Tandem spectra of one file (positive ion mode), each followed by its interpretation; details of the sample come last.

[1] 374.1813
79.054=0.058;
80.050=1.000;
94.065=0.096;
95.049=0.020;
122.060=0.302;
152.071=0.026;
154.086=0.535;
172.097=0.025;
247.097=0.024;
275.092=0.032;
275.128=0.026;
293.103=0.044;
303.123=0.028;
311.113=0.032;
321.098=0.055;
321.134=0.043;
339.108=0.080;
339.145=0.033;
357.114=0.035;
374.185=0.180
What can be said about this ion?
Level 4: C17H28NO8+. RT 3.3 min.
Annotated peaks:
- m/z 79.054 C6H7+
- m/z 154.086 C8H12NO2+
- m/z 293.103 C15H17O6+ (C2H11NO2 lost)
- m/z 321.134 C17H21O6+ (2 H2O + NH3 lost)
- m/z 374.185 C17H28NO8+ precursor

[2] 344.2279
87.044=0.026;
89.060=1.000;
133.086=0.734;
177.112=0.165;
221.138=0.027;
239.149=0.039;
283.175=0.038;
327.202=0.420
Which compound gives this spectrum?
[M+NH4]+ of C14H30O8: heptaethylene glycol, OCCOCCOCCOCCOCCOCCOCCO. Estimated probability 0.96. RT 3.4 min.
Annotated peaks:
- m/z 89.060 C4H9O2+
- m/z 133.086 C6H13O3+
- m/z 177.112 C8H17O4+
- m/z 327.202 C14H31O8+ (NH3 lost)
Structure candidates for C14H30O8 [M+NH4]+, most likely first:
- 96% heptaethylene glycol, OCCOCCOCCOCCOCCOCCOCCO
- 4% none of these

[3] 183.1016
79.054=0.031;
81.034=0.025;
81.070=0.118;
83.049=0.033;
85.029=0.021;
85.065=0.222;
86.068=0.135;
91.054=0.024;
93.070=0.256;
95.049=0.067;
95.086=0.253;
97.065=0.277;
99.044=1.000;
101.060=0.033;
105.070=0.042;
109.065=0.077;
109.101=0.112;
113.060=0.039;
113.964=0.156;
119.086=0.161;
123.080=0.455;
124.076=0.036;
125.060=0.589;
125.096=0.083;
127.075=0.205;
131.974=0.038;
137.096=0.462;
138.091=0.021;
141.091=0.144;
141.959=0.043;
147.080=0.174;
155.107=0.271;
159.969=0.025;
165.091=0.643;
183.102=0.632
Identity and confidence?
The ion is C10H15O3+. Estimated probability 1.00. RT 3.3 min.
Annotated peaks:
- m/z 81.070 C6H9+
- m/z 85.065 C5H9O+ (C5H6O2 lost)
- m/z 93.070 C7H9+ (C3H6O3 lost)
- m/z 95.049 C6H7O+ (C4H8O2 lost)
- m/z 95.086 C7H11+ (C3H4O3 lost)
- m/z 97.065 C6H9O+ (C4H6O2 lost)
- m/z 99.044 C5H7O2+ (C5H8O lost)
- m/z 105.070 C8H9+ (C2H6O3 lost)
- m/z 109.065 C7H9O+ (C3H6O2 lost)
- m/z 109.101 C8H13+ (C2H2O3 lost)
- m/z 119.086 C9H11+ (CH2O2 + H2O lost)
- m/z 123.080 C8H11O+ (C2H4O2 lost)
- m/z 125.060 C7H9O2+ (C3H6O lost)
- m/z 125.096 C8H13O+ (C2H2O2 lost)
- m/z 127.075 C7H11O2+ (C3H4O lost)
- m/z 137.096 C9H13O+ (CH2O2 lost)
- m/z 141.091 C8H13O2+ (C2H2O lost)
- m/z 147.080 C10H11O+ (2 H2O lost)
- m/z 155.107 C9H15O2+ (CO lost)
- m/z 165.091 C10H13O2+ (H2O lost)
- m/z 183.102 C10H15O3+ precursor

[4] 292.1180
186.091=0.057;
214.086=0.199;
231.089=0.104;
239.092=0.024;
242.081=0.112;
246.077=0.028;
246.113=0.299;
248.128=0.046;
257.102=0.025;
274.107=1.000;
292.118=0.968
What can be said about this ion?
The ion is C15H18NO5+. Estimated probability 1.00. RT 3.2 min.
Annotated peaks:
- m/z 186.091 C12H12NO+
- m/z 214.086 C13H12NO2+ (C2H6O3 lost)
- m/z 231.089 C13H13NO3+•
- m/z 242.081 C14H12NO3+ (CH6O2 lost)
- m/z 246.113 C14H16NO3+ (CH2O2 lost)
- m/z 248.128 C14H18NO3+ (CO2 lost)
- m/z 274.107 C15H16NO4+ (H2O lost)
- m/z 292.118 C15H18NO5+ precursor

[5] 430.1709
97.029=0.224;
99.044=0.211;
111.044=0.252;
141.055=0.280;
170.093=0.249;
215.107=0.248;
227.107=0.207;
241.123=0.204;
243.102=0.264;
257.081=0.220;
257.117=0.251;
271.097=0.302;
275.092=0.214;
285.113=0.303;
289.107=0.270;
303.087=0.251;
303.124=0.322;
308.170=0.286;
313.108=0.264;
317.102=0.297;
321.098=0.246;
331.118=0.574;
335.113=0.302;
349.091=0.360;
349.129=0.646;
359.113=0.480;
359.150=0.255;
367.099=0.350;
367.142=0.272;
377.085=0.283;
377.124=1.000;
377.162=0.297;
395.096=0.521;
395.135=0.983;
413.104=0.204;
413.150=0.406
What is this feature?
Ion C19H28NO10+, likely [M+NH4]+ of C19H24O10; structure open. Estimated probability 0.97. RT 3.3 min.
Annotated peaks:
- m/z 97.029 C5H5O2+
- m/z 99.044 C5H7O2+
- m/z 111.044 C6H7O2+
- m/z 141.055 C7H9O3+
- m/z 215.107 C14H15O2+
- m/z 227.107 C15H15O2+
- m/z 241.123 C16H17O2+
- m/z 257.117 C16H17O3+
- m/z 271.097 C16H15O4+
- m/z 285.113 C17H17O4+
- m/z 289.107 C16H17O5+
- m/z 303.087 C16H15O6+
- m/z 303.124 C17H19O5+
- m/z 313.108 C18H17O5+
- m/z 317.102 C17H17O6+
- m/z 321.098 C16H17O7+
- m/z 331.118 C18H19O6+ (CH9NO4 lost)
- m/z 335.113 C17H19O7+ (C2H9NO3 lost)
- m/z 349.091 C17H17O8+ (C2H11NO2 lost)
- m/z 349.129 C18H21O7+ (CH7NO3 lost)
- m/z 359.113 C19H19O7+ (H9NO3 lost)
- m/z 377.124 C19H21O8+ (2 H2O + NH3 lost)

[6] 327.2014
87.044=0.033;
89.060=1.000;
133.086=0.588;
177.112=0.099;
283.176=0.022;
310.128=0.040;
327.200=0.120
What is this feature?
The ion is C14H31O8+. Estimated probability 1.00. RT 3.4 min.
Annotated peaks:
- m/z 89.060 C4H9O2+
- m/z 133.086 C6H13O3+
- m/z 177.112 C8H17O4+
- m/z 327.200 C14H31O8+ precursor

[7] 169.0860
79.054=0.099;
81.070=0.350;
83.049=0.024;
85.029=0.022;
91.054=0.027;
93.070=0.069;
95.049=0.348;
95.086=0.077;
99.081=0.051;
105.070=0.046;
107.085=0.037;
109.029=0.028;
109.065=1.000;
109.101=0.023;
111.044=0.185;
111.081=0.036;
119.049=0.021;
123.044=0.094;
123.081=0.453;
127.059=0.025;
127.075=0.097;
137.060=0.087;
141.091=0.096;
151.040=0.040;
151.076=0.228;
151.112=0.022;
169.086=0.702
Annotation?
The ion is C9H13O3+. Estimated probability 1.00. RT 3.3 min.
Annotated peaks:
- m/z 79.054 C6H7+ (C3H6O3 lost)
- m/z 81.070 C6H9+ (C3H4O3 lost)
- m/z 93.070 C7H9+ (C2H4O3 lost)
- m/z 95.049 C6H7O+ (C3H6O2 lost)
- m/z 95.086 C7H11+ (C2H2O3 lost)
- m/z 99.081 C6H11O+ (C3H2O2 lost)
- m/z 105.070 C8H9+ (CH2O2 + H2O lost)
- m/z 109.065 C7H9O+ (C2H4O2 lost)
- m/z 111.044 C6H7O2+ (C3H6O lost)
- m/z 123.044 C7H7O2+ (C2H6O lost)
- m/z 123.081 C8H11O+ (CH2O2 lost)
- m/z 127.075 C7H11O2+ (C2H2O lost)
- m/z 137.060 C8H9O2+ (CH4O lost)
- m/z 141.091 C8H13O2+ (CO lost)
- m/z 151.076 C9H11O2+ (H2O lost)
- m/z 169.086 C9H13O3+ precursor

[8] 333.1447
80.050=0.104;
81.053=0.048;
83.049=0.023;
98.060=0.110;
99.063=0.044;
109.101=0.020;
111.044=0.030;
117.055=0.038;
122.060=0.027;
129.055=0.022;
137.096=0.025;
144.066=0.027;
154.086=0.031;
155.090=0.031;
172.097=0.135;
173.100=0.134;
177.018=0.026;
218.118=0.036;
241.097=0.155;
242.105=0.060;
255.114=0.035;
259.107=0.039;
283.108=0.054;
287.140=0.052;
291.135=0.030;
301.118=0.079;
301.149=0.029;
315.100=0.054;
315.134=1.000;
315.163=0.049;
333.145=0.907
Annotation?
The ion is C17H21N2O5+. Estimated probability 0.96. RT 3.2 min.
Annotated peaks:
- m/z 80.050 C5H6N+
- m/z 98.060 C5H8NO+
- m/z 172.097 C8H14NO3+
- m/z 241.097 C14H13N2O2+ (C3H8O3 lost)
- m/z 283.108 C16H15N2O3+ (CH6O2 lost)
- m/z 301.118 C16H17N2O4+ (CH4O lost)
- m/z 315.134 C17H19N2O4+ (H2O lost)
- m/z 333.145 C17H21N2O5+ precursor

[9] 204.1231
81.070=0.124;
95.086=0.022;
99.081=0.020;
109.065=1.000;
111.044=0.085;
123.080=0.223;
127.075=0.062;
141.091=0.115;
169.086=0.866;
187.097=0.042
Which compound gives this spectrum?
The ion is C9H18NO4+. Estimated probability 1.00. RT 3.3 min.
Annotated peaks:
- m/z 81.070 C6H9+
- m/z 109.065 C7H9O+ (C2H9NO3 lost)
- m/z 111.044 C6H7O2+ (C3H11NO2 lost)
- m/z 123.080 C8H11O+ (CH7NO3 lost)
- m/z 127.075 C7H11O2+ (C2H7NO2 lost)
- m/z 141.091 C8H13O2+ (CH5NO2 lost)
- m/z 169.086 C9H13O3+ (H2O + NH3 lost)
- m/z 187.097 C9H15O4+ (NH3 lost)

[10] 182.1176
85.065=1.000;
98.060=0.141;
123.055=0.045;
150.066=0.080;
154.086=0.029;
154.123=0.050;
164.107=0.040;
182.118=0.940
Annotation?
Ion C10H16NO2+, likely [M+H]+ of C10H15NO2; structure open. Estimated probability 0.77. RT 3.3 min.
Annotated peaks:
- m/z 85.065 C5H9O+ (C5H7NO lost)
- m/z 98.060 C5H8NO+ (C5H8O lost)
- m/z 154.123 C9H16NO+ (CO lost)
- m/z 182.118 C10H16NO2+ precursor

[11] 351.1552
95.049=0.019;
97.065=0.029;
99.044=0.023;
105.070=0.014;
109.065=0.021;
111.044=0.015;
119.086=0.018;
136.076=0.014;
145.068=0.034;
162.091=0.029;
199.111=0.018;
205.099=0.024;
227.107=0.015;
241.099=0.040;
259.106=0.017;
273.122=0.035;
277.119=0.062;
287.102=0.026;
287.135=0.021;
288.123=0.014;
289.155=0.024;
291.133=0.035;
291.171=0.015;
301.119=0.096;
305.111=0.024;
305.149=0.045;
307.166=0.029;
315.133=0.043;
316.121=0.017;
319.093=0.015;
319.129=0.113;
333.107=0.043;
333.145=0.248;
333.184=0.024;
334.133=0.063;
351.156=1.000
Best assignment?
Tentative composition C17H23N2O6+. Estimated probability 0.85. RT 3.2 min.
Annotated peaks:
- m/z 95.049 C6H7O+
- m/z 97.065 C6H9O+
- m/z 99.044 C5H7O2+
- m/z 105.070 C8H9+
- m/z 109.065 C7H9O+
- m/z 111.044 C6H7O2+
- m/z 119.086 C9H11+
- m/z 136.076 C8H10NO+
- m/z 162.091 C10H12NO+
- m/z 199.111 C14H15O+
- m/z 227.107 C15H15O2+
- m/z 277.119 C14H17N2O4+ (C3H6O2 lost)
- m/z 287.102 C15H15N2O4+ (C2H8O2 lost)
- m/z 288.123 C16H18NO4+ (CH5NO2 lost)
- m/z 289.155 C16H21N2O3+ (CH2O3 lost)
- m/z 291.133 C15H19N2O4+ (C2H4O2 lost)
- m/z 301.119 C16H17N2O4+ (CH6O2 lost)
- m/z 305.149 C16H21N2O4+ (CH2O2 lost)
- m/z 307.166 C16H23N2O4+ (CO2 lost)
- m/z 319.129 C16H19N2O5+ (CH4O lost)
- m/z 333.145 C17H21N2O5+ (H2O lost)
- m/z 351.156 C17H23N2O6+ precursor

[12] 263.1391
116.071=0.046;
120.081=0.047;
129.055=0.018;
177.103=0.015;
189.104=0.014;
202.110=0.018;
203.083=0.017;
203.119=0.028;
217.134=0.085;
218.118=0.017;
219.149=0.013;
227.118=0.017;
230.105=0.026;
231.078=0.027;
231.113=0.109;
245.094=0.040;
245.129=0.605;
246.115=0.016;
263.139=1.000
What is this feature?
The ion is C14H19N2O3+. Estimated probability 1.00. RT 3.2 min.
Annotated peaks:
- m/z 116.071 C5H10NO2+
- m/z 120.081 C8H10N+
- m/z 217.134 C13H17N2O+ (CH2O2 lost)
- m/z 231.113 C13H15N2O2+ (CH4O lost)
- m/z 245.129 C14H17N2O2+ (H2O lost)
- m/z 263.139 C14H19N2O3+ precursor

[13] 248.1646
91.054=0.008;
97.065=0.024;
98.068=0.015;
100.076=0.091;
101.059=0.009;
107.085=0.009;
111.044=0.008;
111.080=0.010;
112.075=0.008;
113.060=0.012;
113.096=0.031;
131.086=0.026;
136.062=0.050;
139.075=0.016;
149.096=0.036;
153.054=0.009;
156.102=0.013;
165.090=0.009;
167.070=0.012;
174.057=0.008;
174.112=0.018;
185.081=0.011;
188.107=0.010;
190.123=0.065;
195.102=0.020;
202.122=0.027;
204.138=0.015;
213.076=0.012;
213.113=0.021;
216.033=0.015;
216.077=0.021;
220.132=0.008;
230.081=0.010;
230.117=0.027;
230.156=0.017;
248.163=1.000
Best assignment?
The ion is C15H22NO2+. Estimated probability 0.95. RT 3.2 min.
Annotated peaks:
- m/z 91.054 C7H7+
- m/z 97.065 C6H9O+
- m/z 100.076 C5H10NO+
- m/z 101.059 C5H9O2+
- m/z 107.085 C8H11+
- m/z 111.044 C6H7O2+
- m/z 111.080 C7H11O+
- m/z 112.075 C6H10NO+
- m/z 113.060 C6H9O2+
- m/z 113.096 C7H13O+
- m/z 131.086 C10H11+
- m/z 139.075 C8H11O2+
- m/z 149.096 C10H13O+ (C5H9NO lost)
- m/z 156.102 C8H14NO2+ (C7H8 lost)
- m/z 165.090 C10H13O2+ (C5H9N lost)
- m/z 188.107 C12H14NO+ (C3H8O lost)
- m/z 190.123 C12H16NO+ (C3H6O lost)
- m/z 202.122 C13H16NO+ (C2H6O lost)
- m/z 204.138 C13H18NO+ (C2H4O lost)
- m/z 220.132 C13H18NO2+ (C2H4 lost)
- m/z 248.163 C15H22NO2+ precursor

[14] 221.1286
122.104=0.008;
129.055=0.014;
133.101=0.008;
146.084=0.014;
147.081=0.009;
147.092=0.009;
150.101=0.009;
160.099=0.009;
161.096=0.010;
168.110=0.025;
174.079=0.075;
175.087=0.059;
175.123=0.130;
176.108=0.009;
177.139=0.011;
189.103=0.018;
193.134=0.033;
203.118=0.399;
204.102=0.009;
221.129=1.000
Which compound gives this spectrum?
Ion C12H17N2O2+, likely [M+H]+ of C12H16N2O2; structure open. Estimated probability 0.89. RT 3.2 min.
Annotated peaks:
- m/z 174.079 C10H10N2O+•
- m/z 175.087 C10H11N2O+ (C2H6O lost)
- m/z 175.123 C11H15N2+ (CH2O2 lost)
- m/z 189.103 C11H13N2O+ (CH4O lost)
- m/z 193.134 C11H17N2O+ (CO lost)
- m/z 203.118 C12H15N2O+ (H2O lost)
- m/z 221.129 C12H17N2O2+ precursor

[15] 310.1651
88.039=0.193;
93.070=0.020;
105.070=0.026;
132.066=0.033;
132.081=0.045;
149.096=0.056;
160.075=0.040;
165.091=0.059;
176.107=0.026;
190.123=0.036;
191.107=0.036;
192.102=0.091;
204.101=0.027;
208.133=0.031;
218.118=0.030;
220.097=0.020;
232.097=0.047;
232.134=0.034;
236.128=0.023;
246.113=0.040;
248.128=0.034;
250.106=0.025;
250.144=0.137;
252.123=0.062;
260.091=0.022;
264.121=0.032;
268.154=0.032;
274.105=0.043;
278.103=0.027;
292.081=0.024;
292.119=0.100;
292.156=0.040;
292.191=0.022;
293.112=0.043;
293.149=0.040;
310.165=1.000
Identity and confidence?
The ion is C16H24NO5+. Estimated probability 1.00. RT 3.3 min.
Annotated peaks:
- m/z 88.039 C3H6NO2+
- m/z 93.070 C7H9+
- m/z 105.070 C8H9+
- m/z 132.066 C5H10NO3+
- m/z 132.081 C9H10N+
- m/z 149.096 C10H13O+
- m/z 160.075 C10H10NO+
- m/z 165.091 C10H13O2+
- m/z 176.107 C11H14NO+
- m/z 190.123 C12H16NO+
- m/z 191.107 C12H15O2+
- m/z 192.102 C11H14NO2+
- m/z 204.101 C12H14NO2+
- m/z 208.133 C12H18NO2+
- m/z 218.118 C13H16NO2+ (C3H8O3 lost)
- m/z 220.097 C12H14NO3+ (C4H10O2 lost)
- m/z 232.097 C13H14NO3+ (C3H10O2 lost)
- m/z 232.134 C14H18NO2+ (C2H6O3 lost)
- m/z 236.128 C13H18NO3+ (C3H6O2 lost)
- m/z 246.113 C14H16NO3+ (C2H8O2 lost)
- m/z 248.128 C14H18NO3+ (C2H6O2 lost)
- m/z 250.144 C14H20NO3+ (C2H4O2 lost)
- m/z 252.123 C13H18NO4+ (C3H6O lost)
- m/z 268.154 C14H22NO4+ (C2H2O lost)
- m/z 310.165 C16H24NO5+ precursor

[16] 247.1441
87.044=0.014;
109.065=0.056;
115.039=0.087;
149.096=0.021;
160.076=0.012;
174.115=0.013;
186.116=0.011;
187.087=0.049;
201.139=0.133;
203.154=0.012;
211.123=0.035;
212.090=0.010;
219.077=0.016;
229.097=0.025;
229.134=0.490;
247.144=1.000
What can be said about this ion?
The ion is C14H19N2O2+. Estimated probability 0.98. RT 3.3 min.
Annotated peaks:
- m/z 109.065 C7H9O+
- m/z 149.096 C10H13O+ (C4H6N2O lost)
- m/z 187.087 C11H11N2O+ (C3H8O lost)
- m/z 201.139 C13H17N2+ (CH2O2 lost)
- m/z 211.123 C14H15N2+ (2 H2O lost)
- m/z 229.134 C14H17N2O+ (H2O lost)
- m/z 247.144 C14H19N2O2+ precursor

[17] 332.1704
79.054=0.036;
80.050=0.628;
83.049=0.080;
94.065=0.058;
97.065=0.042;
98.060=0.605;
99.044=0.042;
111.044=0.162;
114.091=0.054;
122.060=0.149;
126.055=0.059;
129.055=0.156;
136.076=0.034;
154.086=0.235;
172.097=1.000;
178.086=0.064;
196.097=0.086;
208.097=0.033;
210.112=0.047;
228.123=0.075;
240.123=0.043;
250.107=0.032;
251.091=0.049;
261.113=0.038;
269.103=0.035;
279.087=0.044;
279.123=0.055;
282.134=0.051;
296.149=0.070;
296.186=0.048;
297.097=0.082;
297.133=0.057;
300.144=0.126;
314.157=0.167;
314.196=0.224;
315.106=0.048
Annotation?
The ion is C15H26NO7+. Estimated probability 0.98. RT 3.2 min.
Annotated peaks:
- m/z 80.050 C5H6N+
- m/z 83.049 C5H7O+
- m/z 94.065 C6H8N+
- m/z 97.065 C6H9O+
- m/z 98.060 C5H8NO+
- m/z 99.044 C5H7O2+
- m/z 111.044 C6H7O2+
- m/z 114.091 C6H12NO+
- m/z 122.060 C7H8NO+
- m/z 126.055 C6H8NO2+
- m/z 129.055 C6H9O3+
- m/z 154.086 C8H12NO2+
- m/z 172.097 C8H14NO3+
- m/z 178.086 C10H12NO2+
- m/z 196.097 C10H14NO3+
- m/z 210.112 C11H16NO3+
- m/z 228.123 C11H18NO4+
- m/z 240.123 C12H18NO4+ (C3H8O3 lost)
- m/z 251.091 C13H15O5+ (C2H11NO2 lost)
- m/z 279.123 C15H19O5+ (2 H2O + NH3 lost)
- m/z 282.134 C14H20NO5+ (CH6O2 lost)
- m/z 296.149 C15H22NO5+ (2 H2O lost)
- m/z 297.133 C15H21O6+ (H2O + NH3 lost)
- m/z 300.144 C14H22NO6+ (CH4O lost)

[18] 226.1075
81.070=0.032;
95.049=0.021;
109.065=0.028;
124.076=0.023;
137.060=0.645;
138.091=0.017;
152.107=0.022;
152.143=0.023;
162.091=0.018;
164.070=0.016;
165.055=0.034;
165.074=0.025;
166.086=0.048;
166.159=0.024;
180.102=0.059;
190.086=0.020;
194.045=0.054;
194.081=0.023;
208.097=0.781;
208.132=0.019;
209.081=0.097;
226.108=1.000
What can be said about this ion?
Ion C11H16NO4+, likely [M+H]+ of C11H15NO4; structure open. Estimated probability 0.89. RT 3.3 min.
Annotated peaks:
- m/z 81.070 C6H9+
- m/z 137.060 C8H9O2+ (C3H7NO2 lost)
- m/z 165.055 C9H9O3+ (C2H7NO lost)
- m/z 166.086 C9H12NO2+ (C2H4O2 lost)
- m/z 180.102 C10H14NO2+ (CH2O2 lost)
- m/z 208.097 C11H14NO3+ (H2O lost)
- m/z 209.081 C11H13O4+ (NH3 lost)
- m/z 226.108 C11H16NO4+ precursor

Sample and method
Instrument: Q Exactive
Study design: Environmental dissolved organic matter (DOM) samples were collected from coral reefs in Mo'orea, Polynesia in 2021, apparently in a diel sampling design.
Run type: standard
Material: DOM standard
Title: Moorea2021 Diel PearlJam Recharge
